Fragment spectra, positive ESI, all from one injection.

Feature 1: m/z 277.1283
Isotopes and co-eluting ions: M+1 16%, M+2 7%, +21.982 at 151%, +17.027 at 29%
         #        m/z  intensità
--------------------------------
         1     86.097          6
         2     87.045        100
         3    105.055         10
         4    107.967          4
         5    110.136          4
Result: Composition C12H21O7+; not identified further. Estimated probability 0.99. It comes off at 8.3 min. Energy setting: 30.
Fragment ions: 87.045 C4H7O2+; 105.055 C4H9O3+
Candidates for C12H20O7 [M+H]+, with the chance of each: 0.41 3R-[3R-(3R-Hydroxybutyryloxy)-butyryloxy)buteric acid, CC(O)CC(=O)OC(C)CC(=O)OC(C)CC(=O)O; 0.59 not listed

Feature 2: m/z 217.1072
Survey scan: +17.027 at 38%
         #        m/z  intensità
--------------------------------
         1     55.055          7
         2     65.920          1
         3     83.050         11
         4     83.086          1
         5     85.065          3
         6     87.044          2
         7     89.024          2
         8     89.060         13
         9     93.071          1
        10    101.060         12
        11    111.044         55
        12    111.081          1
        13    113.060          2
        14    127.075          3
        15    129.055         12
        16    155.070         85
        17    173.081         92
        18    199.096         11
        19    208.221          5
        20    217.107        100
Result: Composition C10H17O5+; not identified further. Estimated probability 0.99. It comes off at 8.4 min. Energy setting: 30.
Fragment ions: 55.055 C4H7+; 83.050 C5H7O+; 89.060 C4H9O2+; 101.060 C5H9O2+; 111.044 C6H7O2+; 129.055 C6H9O3+; 155.070 C8H11O3+; 173.081 C8H13O4+; 199.096 C10H15O4+; 217.107 precursor

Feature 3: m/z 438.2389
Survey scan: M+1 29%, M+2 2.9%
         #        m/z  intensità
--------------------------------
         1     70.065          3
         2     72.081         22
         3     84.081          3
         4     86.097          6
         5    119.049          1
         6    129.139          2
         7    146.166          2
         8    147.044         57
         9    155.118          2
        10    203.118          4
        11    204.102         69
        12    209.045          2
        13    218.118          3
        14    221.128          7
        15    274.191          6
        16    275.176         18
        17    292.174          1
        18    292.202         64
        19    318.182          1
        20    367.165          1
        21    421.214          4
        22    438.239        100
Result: Formula C25H31N3O4, ion [M+H]+. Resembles Dicoumaroyl Spermidine (O=C(C=Cc1ccc(O)cc1)NCCCCNCCCNC(=O)C=Cc1ccc(O)cc1) but not peak for peak; possibly an isomer. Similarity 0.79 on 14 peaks. It comes off at 8.2 min. Energy setting: 30.
Fragment ions: 72.081 C4H10N+; 119.049 C8H7O+; 129.139 C7H17N2+; 146.166 C7H20N3+; 147.044 C9H7O2+; 203.118 C12H15N2O+; 204.102 C12H14NO2+; 221.128 C12H17N2O2+; 274.191 C16H24N3O+; 275.176 C16H23N2O2+; 292.202 C16H26N3O2+; 318.182 C17H24N3O3+; 438.239 precursor

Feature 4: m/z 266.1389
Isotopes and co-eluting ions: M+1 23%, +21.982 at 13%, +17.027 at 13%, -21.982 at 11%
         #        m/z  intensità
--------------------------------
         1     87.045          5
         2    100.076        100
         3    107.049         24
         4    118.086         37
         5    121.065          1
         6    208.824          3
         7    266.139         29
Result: Composition C14H20NO4+; not identified further. Estimated probability 1.00. It comes off at 8.2 min. Energy setting: 30.
Fragment ions: 87.045 C4H7O2+; 100.076 C5H10NO+; 107.049 C7H7O+; 118.086 C5H12NO2+; 266.139 precursor

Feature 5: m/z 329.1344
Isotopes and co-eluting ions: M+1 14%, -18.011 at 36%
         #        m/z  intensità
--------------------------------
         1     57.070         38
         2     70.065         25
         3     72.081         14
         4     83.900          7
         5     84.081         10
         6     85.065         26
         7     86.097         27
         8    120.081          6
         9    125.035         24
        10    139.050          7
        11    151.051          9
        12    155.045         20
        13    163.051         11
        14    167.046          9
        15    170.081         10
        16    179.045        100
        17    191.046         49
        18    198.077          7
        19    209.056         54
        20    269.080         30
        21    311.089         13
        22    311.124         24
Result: C14H21N2O7+; most likely C14H20N2O7 as [M+H]+. No structure assigned. Estimated probability 0.96. It comes off at 8.2 min. Energy setting: 30.
Fragment ions: 57.070 C4H9+; 70.065 C4H8N+; 72.081 C4H10N+; 84.081 C5H10N+; 85.065 C5H9O+; 86.097 C5H12N+; 120.081 C8H10N+; 125.035 C5H5N2O2+; 139.050 C6H7N2O2+; 151.051 C7H7N2O2+; 155.045 C6H7N2O3+; 163.051 C8H7N2O2+; 167.046 C7H7N2O3+; 170.081 C8H12NO3+; 179.045 C8H7N2O3+; 198.077 C9H12NO4+; 209.056 C9H9N2O4+; 311.124 C14H19N2O6+

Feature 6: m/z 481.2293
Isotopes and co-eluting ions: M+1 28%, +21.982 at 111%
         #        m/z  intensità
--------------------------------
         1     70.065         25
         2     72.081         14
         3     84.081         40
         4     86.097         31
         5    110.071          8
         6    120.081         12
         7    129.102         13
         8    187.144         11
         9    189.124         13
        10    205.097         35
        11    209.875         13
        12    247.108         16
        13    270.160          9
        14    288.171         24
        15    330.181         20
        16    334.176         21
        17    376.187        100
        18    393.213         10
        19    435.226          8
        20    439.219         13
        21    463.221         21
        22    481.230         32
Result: C22H33N4O8+; most likely C22H32N4O8 as [M+H]+. No structure assigned. Estimated probability 0.93. It comes off at 8.2 min. Energy setting: 30.
Fragment ions: 70.065 C4H8N+; 72.081 C4H10N+; 84.081 C5H10N+; 86.097 C5H12N+; 110.071 C5H8N3+; 120.081 C8H10N+; 129.102 C6H13N2O+; 187.144 C9H19N2O2+; 189.124 C8H17N2O3+; 205.097 C11H13N2O2+; 247.108 C13H15N2O3+; 270.160 C16H20N3O+; 288.171 C16H22N3O2+; 330.181 C18H24N3O3+; 334.176 C17H24N3O4+; 376.187 C19H26N3O5+; 393.213 C19H29N4O5+; 439.219 C20H31N4O7+; 463.221 C22H31N4O7+; 481.230 precursor

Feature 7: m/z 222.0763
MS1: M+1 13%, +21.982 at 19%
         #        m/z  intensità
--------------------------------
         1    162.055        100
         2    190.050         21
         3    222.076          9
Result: Composition C11H12NO4+; not identified further. Estimated probability 0.99. It comes off at 8.3 min. Energy setting: 30.
Fragment ions: 162.055 C9H8NO2+; 190.050 C10H8NO3+; 222.076 precursor

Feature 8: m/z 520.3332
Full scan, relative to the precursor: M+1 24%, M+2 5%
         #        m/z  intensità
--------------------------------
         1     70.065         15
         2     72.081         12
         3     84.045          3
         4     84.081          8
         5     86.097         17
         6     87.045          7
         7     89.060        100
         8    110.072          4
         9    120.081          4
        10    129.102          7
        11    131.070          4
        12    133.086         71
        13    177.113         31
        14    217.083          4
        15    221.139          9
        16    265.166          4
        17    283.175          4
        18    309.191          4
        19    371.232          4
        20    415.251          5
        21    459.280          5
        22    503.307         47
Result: Composition C22H50NO12+; not identified further. Likely class: Organooxygen compounds. Estimated probability 0.98. It comes off at 8.2 min. Energy setting: 30.
Fragment ions: 87.045 C4H7O2+; 89.060 C4H9O2+; 133.086 C6H13O3+; 177.113 C8H17O4+; 221.139 C10H21O5+; 459.280 C20H43O11+; 503.307 C22H47O12+

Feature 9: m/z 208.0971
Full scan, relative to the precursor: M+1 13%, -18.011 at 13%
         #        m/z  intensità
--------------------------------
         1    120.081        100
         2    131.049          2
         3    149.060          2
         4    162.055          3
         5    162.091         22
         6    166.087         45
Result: Putatively N-acetylphenylalanine (C11H13NO3, [M+H]+): CC(=O)NC(Cc1ccccc1)C(=O)O. (Carboxylic acids and derivatives). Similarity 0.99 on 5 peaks. It comes off at 8.4 min. Energy setting: 30.
Fragment ions: 120.081 C8H10N+ phenylalanine immonium; 131.049 C9H7O+; 149.060 C9H9O2+ (piece *C(Cc1ccccc1)C(=O)O); 162.091 C10H12NO+; 166.087 C9H12NO2+

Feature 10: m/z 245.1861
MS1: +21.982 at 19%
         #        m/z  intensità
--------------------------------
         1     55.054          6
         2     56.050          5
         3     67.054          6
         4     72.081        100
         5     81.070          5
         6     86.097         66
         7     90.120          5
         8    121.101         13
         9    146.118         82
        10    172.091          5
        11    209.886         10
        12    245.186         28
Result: C12H25N2O3+; most likely C12H24N2O3 as [M+H]+. No structure assigned. Likely class: Carboxylic acids and derivatives. Estimated probability 0.97. It comes off at 8.3 min. Energy setting: 30.
Fragment ions: 55.054 C4H7+; 56.050 C3H6N+; 67.054 C5H7+; 72.081 C4H10N+; 81.070 C6H9+; 86.097 C5H12N+; 121.101 C9H13+; 146.118 C7H16NO2+; 245.186 precursor

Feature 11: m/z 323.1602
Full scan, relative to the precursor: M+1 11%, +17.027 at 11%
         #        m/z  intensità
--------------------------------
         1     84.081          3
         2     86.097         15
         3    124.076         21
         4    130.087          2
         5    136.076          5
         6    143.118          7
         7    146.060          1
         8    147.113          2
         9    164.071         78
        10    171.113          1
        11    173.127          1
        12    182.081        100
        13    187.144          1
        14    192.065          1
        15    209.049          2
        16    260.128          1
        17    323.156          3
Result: Best ion formula, uncertain: C16H23N2O5+. Estimated probability 0.51. It comes off at 8.3 min. Energy setting: 30.
Fragment ions: 86.097 C5H12N+; 124.076 C7H10NO+; 136.076 C8H10NO+; 143.118 C7H15N2O+; 164.071 C9H10NO2+; 182.081 C9H12NO3+

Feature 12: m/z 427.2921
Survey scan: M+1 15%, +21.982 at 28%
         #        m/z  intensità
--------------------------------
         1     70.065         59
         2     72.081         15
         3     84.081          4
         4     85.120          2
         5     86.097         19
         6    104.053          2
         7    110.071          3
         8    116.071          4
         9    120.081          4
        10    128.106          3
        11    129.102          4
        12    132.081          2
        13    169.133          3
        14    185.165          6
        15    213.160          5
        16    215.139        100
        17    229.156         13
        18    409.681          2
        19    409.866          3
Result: C21H39N4O5+; most likely C21H38N4O5 as [M+H]+. No structure assigned. Likely class: Polypeptides. Estimated probability 0.99. It comes off at 8.3 min. Energy setting: 30.
Fragment ions: 70.065 C4H8N+; 72.081 C4H10N+; 84.081 C5H10N+; 86.097 C5H12N+; 120.081 C8H10N+; 185.165 C10H21N2O+; 213.160 C11H21N2O2+; 215.139 C10H19N2O3+; 229.156 C11H21N2O3+
Candidates for C21H38N4O5 [M+H]+, with the chance of each: 0.15 CC(C)CC(NC(=O)C(N)C(C)C)C(=O)N1CCCC1C(=O)NC(C(=O)O)C(C)C; 0.07 CCC(C)C(NC(=O)C(N)C(C)C)C(=O)N1CCCC1C(=O)NC(C(=O)O)C(C)C (in silico); 0.78 not listed

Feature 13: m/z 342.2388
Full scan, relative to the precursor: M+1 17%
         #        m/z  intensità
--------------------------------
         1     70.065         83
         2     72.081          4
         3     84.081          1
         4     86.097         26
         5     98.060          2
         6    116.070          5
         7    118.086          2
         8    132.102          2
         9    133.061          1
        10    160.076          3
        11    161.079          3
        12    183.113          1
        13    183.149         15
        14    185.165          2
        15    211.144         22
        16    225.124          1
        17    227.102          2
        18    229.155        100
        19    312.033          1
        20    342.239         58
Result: Putatively diprotin A (C17H31N3O4, [M+H]+): O=C(O)C(NC(=O)C1CCCN1C(=O)C(N)C(C)CC)C(C)CC Isomers are not excluded. Compound class: Carboxylic acids and derivatives. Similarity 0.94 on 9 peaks. It comes off at 8.3 min. Energy setting: 30.
Fragment ions: 70.065 C4H8N+; 72.081 C4H10N+; 84.081 C5H10N+; 86.097 C5H12N+; 98.060 C5H8NO+; 116.070 C5H10NO2+; 118.086 C5H12NO2+; 132.102 C6H14NO2+; 183.149 C10H19N2O+; 211.144 C11H19N2O2+; 229.155 C11H21N2O3+; 342.239 precursor

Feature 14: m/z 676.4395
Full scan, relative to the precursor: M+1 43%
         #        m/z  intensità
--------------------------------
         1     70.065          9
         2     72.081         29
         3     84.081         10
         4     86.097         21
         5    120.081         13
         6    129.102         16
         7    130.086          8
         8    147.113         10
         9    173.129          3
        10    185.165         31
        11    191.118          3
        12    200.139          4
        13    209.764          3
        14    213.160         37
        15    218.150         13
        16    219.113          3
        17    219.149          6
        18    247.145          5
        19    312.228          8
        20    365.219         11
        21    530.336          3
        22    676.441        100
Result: C34H58N7O7+; most likely C34H57N7O7 as [M+H]+. No structure assigned. Estimated probability 0.99. It comes off at 8.3 min. Energy setting: 30.
Fragment ions: 70.065 C4H8N+; 72.081 C4H10N+; 84.081 C5H10N+; 86.097 C5H12N+; 120.081 C8H10N+; 129.102 C6H13N2O+; 130.086 C6H12NO2+; 147.113 C6H15N2O2+; 173.129 C8H17N2O2+; 185.165 C10H21N2O+; 191.118 C11H15N2O+; 200.139 C9H18N3O2+; 213.160 C11H21N2O2+; 218.150 C9H20N3O3+; 219.113 C12H15N2O2+; 219.149 C13H19N2O+; 247.145 C14H19N2O2+; 312.228 C16H30N3O3+; 365.219 C18H29N4O4+; 676.441 precursor

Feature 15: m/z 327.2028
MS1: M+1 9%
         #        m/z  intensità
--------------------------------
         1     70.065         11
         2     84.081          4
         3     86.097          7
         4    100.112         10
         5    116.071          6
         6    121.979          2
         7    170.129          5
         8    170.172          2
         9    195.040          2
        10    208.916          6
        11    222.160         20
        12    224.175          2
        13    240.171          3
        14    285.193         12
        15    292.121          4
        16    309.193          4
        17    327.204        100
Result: C15H27N4O4+; most likely C15H26N4O4 as [M+H]+. No structure assigned. Likely class: Carboxylic acids and derivatives. Estimated probability 0.90. It comes off at 8.3 min. Energy setting: 30.
Fragment ions: 70.065 C4H8N+; 84.081 C5H10N+; 86.097 C5H12N+; 100.112 C6H14N+; 116.071 C5H10NO2+; 170.129 C8H16N3O+; 222.160 C12H20N3O+; 224.175 C12H22N3O+; 240.171 C12H22N3O2+; 285.193 C13H25N4O3+; 309.193 C15H25N4O3+; 327.204 precursor

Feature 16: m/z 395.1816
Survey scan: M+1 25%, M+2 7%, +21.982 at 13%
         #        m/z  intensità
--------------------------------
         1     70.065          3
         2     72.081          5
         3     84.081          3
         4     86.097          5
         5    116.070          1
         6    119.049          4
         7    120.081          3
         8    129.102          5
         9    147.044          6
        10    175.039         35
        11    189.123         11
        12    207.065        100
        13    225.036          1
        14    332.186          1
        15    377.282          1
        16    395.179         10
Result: C19H27N2O7+; most likely C19H26N2O7 as [M+H]+. No structure assigned. Likely class: Cinnamic acids and derivatives. Estimated probability 0.99. It comes off at 8.3 min. Energy setting: 30.
Fragment ions: 72.081 C4H10N+; 86.097 C5H12N+; 119.049 C8H7O+; 129.102 C6H13N2O+; 147.044 C9H7O2+; 175.039 C10H7O3+; 189.123 C8H17N2O3+; 207.065 C11H11O4+; 395.179 precursor
Candidates for C19H26N2O7 [M+H]+, with the chance of each: 0.20 COc1cc(C=CC(=O)NCCCCC(NC(C)=O)C(=O)O)cc(OC)c1O (in silico); 0.80 not listed

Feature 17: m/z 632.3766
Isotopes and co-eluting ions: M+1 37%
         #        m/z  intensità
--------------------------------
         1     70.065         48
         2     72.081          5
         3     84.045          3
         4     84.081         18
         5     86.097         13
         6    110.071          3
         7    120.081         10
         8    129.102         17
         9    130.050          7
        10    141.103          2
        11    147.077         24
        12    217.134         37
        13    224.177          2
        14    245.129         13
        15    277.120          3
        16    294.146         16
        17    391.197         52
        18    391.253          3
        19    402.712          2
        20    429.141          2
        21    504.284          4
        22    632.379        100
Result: C31H50N7O7+; most likely C31H49N7O7 as [M+H]+. No structure assigned. Likely class: Polypeptides. Estimated probability 0.91. It comes off at 8.3 min. Energy setting: 30.
Fragment ions: 70.065 C4H8N+; 72.081 C4H10N+; 84.045 C4H6NO+; 84.081 C5H10N+; 86.097 C5H12N+; 110.071 C5H8N3+; 120.081 C8H10N+; 129.102 C6H13N2O+; 130.050 C5H8NO3+; 141.103 C7H13N2O+; 147.077 C5H11N2O3+; 217.134 C13H17N2O+; 245.129 C14H17N2O2+; 277.120 C15H13N6+; 391.197 C19H27N4O5+; 632.379 precursor

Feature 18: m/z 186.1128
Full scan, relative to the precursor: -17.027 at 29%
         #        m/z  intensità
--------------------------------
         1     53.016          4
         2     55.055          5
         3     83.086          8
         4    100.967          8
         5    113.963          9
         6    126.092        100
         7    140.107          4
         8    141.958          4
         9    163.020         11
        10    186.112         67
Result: C9H16NO3+; most likely C9H15NO3 as [M+H]+. No structure assigned. Estimated probability 0.91. It comes off at 8.2 min. Energy setting: 30.
Fragment ions: 55.055 C4H7+; 83.086 C6H11+; 126.092 C7H12NO+; 140.107 C8H14NO+; 186.112 precursor

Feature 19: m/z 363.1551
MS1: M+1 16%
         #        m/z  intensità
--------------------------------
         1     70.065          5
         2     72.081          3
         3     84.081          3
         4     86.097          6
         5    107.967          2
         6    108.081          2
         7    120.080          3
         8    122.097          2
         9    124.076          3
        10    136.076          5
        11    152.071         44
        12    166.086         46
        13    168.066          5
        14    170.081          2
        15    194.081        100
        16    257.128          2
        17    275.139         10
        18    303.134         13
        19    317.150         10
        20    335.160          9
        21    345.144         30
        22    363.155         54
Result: C18H23N2O6+; most likely C18H22N2O6 as [M+H]+. No structure assigned. Estimated probability 0.79. It comes off at 8.2 min. Energy setting: 30.
Fragment ions: 70.065 C4H8N+; 86.097 C5H12N+; 136.076 C8H10NO+; 152.071 C8H10NO2+; 166.086 C9H12NO2+; 168.066 C8H10NO3+; 194.081 C10H12NO3+; 275.139 C15H19N2O3+; 303.134 C16H19N2O4+; 317.150 C17H21N2O4+; 335.160 C17H23N2O5+; 345.144 C18H21N2O5+; 363.155 precursor

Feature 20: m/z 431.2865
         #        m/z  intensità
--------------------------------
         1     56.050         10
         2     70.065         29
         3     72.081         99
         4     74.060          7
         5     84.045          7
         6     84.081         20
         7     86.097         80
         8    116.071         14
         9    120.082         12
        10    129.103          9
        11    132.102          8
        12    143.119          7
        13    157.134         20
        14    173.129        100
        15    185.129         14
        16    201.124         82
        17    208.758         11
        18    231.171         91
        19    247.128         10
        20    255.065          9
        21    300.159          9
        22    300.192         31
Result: C20H39N4O6+; most likely C20H38N4O6 as [M+H]+. No structure assigned. Estimated probability 0.97. It comes off at 8.4 min. Energy setting: 30.
Fragment ions: 56.050 C3H6N+; 70.065 C4H8N+; 72.081 C4H10N+; 74.060 C3H8NO+; 84.045 C4H6NO+; 84.081 C5H10N+; 86.097 C5H12N+; 116.071 C5H10NO2+; 120.082 C8H10N+; 129.103 C6H13N2O+; 132.102 C6H14NO2+; 157.134 C8H17N2O+; 173.129 C8H17N2O2+; 185.129 C9H17N2O2+; 201.124 C9H17N2O3+; 231.171 C11H23N2O3+; 247.128 C10H19N2O5+; 300.192 C14H26N3O4+

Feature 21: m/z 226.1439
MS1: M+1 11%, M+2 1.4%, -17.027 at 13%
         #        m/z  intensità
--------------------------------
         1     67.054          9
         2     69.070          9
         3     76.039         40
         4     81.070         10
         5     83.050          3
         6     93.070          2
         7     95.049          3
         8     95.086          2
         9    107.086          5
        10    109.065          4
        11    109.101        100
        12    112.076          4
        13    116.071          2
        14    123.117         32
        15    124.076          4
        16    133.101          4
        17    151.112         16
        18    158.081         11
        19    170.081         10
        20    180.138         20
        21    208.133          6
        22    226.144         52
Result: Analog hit: *N=CC(=O)O with * = one 8:1 acyl chain | [M+H]+ | delta +28.0313 | +C2H4. 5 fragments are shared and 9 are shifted. So [M+H]+ of C12H19NO3. The formula is firmer than the structure. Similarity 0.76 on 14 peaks. It comes off at 8.3 min. Energy setting: 30.
Fragment ions: 67.054 C5H7+; 76.039 C2H6NO2+; 81.070 C6H9+; 83.050 C5H7O+; 93.070 C7H9+; 95.049 C6H7O+; 95.086 C7H11+; 107.086 C8H11+; 109.065 C7H9O+; 109.101 C8H13+; 123.117 C9H15+; 133.101 C10H13+; 151.112 C10H15O+; 180.138 C11H18NO+; 226.144 precursor

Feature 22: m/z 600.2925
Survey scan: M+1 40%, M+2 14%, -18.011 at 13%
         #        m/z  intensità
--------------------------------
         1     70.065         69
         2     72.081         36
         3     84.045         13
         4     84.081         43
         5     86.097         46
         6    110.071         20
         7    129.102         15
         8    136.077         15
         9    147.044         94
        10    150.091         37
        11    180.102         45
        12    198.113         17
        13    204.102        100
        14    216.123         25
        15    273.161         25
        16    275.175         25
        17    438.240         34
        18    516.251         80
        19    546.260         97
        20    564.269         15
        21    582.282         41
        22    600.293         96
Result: C31H42N3O9+; most likely C31H41N3O9 as [M+H]+. No structure assigned. Estimated probability 0.91. It comes off at 8.2 min. Energy setting: 30.
Fragment ions: 70.065 C4H8N+; 72.081 C4H10N+; 84.045 C4H6NO+; 84.081 C5H10N+; 86.097 C5H12N+; 110.071 C5H8N3+; 129.102 C6H13N2O+; 136.077 C8H10NO+; 147.044 C9H7O2+; 150.091 C9H12NO+; 180.102 C10H14NO2+; 198.113 C10H16NO3+; 204.102 C12H14NO2+; 216.123 C10H18NO4+; 273.161 C16H21N2O2+; 275.175 C16H23N2O2+; 438.240 C25H32N3O4+; 516.251 C30H34N3O5+; 546.260 C31H36N3O6+; 582.282 C31H40N3O8+; 600.293 precursor
Candidates for C31H41N3O9 [M+H]+, with the chance of each: 0.14 O=C(C=Cc1ccc(O)cc1)NCCCN(CCCCNCC(=O)C(O)C(O)C(O)CO)C(=O)C=Cc1ccc(O)cc1 (in silico); 0.86 not listed

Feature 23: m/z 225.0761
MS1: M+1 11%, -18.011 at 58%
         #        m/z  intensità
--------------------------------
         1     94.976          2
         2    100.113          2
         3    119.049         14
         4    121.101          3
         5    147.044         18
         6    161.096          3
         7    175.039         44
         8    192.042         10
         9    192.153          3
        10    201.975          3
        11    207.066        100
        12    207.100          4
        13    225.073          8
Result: [M+H]+ of Sinapic acid (C11H12O5); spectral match. COc1cc(C=CC(=O)O)cc(OC)c1O. Compound class: Cinnamic acids and derivatives. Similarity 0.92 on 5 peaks. It comes off at 8.4 min. Energy setting: 30.
Fragment ions: 119.049 C8H7O+; 147.044 C9H7O2+ coumaroyl acylium; 175.039 C10H7O3+; 207.066 C11H11O4+

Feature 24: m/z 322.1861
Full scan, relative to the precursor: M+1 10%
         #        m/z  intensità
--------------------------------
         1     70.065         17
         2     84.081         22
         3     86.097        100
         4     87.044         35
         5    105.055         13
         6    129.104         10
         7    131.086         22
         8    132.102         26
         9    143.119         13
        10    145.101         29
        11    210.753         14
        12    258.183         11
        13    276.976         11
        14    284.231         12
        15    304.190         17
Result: Precursor ion composition C14H28NO7+; no structure assigned. It comes off at 8.3 min. Energy setting: 30.
Fragment ions: 87.044 C4H7O2+; 105.055 C4H9O3+; 131.086 C10H11+; 145.101 C11H13+

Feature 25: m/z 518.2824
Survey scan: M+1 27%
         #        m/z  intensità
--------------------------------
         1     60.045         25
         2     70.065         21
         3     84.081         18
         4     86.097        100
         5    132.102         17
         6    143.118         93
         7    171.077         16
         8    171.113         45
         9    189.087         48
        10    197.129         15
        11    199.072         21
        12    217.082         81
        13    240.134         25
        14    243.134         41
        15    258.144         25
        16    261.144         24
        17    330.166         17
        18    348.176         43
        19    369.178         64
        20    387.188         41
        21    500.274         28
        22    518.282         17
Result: C22H40N5O9+; most likely C22H39N5O9 as [M+H]+. No structure assigned. Likely class: Carboxylic acids and derivatives. Estimated probability 0.99. It comes off at 8.2 min. Energy setting: 30.
Fragment ions: 60.045 C2H6NO+; 70.065 C4H8N+; 84.081 C5H10N+; 86.097 C5H12N+; 132.102 C6H14NO2+; 143.118 C7H15N2O+; 171.077 C7H11N2O3+; 171.113 C8H15N2O2+; 189.087 C7H13N2O4+; 197.129 C10H17N2O2+; 199.072 C8H11N2O4+; 217.082 C8H13N2O5+; 240.134 C11H18N3O3+; 243.134 C11H19N2O4+; 261.144 C11H21N2O5+; 330.166 C14H24N3O6+; 348.176 C14H26N3O7+; 369.178 C16H25N4O6+; 387.188 C16H27N4O7+; 500.274 C22H38N5O8+; 518.282 precursor

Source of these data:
Mass spectrometer: Thermo Q Exactive Orbitrap
Run details: run type: pooled QC; material: Feces; chromatography: Reversed phase; Thermo Hypersil GOLD aQ (100 x 2.1mm,1.9um)
Title: An anaerobic pathogen operates oxidative metabolism to colonize the inflamed intestine
Repository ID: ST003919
